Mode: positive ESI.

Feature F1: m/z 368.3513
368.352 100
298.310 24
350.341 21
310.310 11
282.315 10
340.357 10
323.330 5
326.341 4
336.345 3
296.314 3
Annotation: Ion C23H46NO2+; neutral C23H45NO2, RDBE 2; structure open. Retention 2002 s.
Peaks: 368.352: C23H46NO2+ (precursor) | 350.341: C23H44NO+ (loss of H2O) | 340.357: C22H46NO+ (loss of CO) | 326.341: C21H44NO+ (loss of C2H2O) | 323.330: C22H43O+ (loss of CH3NO) | 310.310: C20H40NO+ (loss of C3H6O) | 298.310: C19H40NO+ (loss of C4H6O) | 282.315: C19H40N+ (loss of C4H6O2)

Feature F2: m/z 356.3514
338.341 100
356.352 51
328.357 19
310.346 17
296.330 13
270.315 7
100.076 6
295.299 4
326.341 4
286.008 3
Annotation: Ion formula probably C22H46NO2+. Retention 2049 s.
Peaks: 356.352: C22H46NO2+ (precursor) | 338.341: C22H44NO+ (loss of H2O) | 328.357: C21H46NO+ (loss of CO) | 310.346: C21H44N+ (loss of CH2O2) | 296.330: C20H42N+ (loss of C2H4O2) | 270.315: C18H40N+ (loss of C4H6O2) | 100.076: C5H10NO+

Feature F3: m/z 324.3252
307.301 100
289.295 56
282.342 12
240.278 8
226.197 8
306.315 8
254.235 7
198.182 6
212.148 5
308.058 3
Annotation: The ion is C21H42NO+. Retention 2011 s.
Peaks: 307.301: C21H39O+ (loss of NH3) | 306.315: C21H40N+ (loss of H2O)

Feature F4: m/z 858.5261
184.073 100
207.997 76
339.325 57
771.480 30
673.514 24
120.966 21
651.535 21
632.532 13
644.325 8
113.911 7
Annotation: The ion is C46H78NNaO10P+. Class: Glycerophospholipids. Retention 2003 s.
Peaks: 339.325: C22H43O2+ | 207.997: C3H8NNaO6P+

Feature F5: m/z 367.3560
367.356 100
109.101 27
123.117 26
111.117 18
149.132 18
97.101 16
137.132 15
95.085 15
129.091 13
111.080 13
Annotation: Ion C24H47O2+, likely [M+H]+ of C24H46O2; structure open. Retention 2104 s.
Peaks: 367.356: C24H47O2+ (precursor) | 149.132: C11H17+ | 137.132: C10H17+ | 129.091: C7H13O2+ | 123.117: C9H15+ | 111.117: C8H15+ | 111.080: C7H11O+ | 109.101: C8H13+ | 97.101: C7H13+ | 95.085: C7H11+

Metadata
Organism: Homo sapiens
Mass spectrometer: LTQ Orbitrap Velos
Preparation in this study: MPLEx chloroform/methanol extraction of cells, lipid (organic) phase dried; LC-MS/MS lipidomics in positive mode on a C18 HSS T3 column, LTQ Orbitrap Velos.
Sample metadata: method: lipidomics LC-MS/MS, HSST3 column, positive mode; material: primary lung fibroblasts; time: 48 h; treatment: mock infection (control)
Dataset: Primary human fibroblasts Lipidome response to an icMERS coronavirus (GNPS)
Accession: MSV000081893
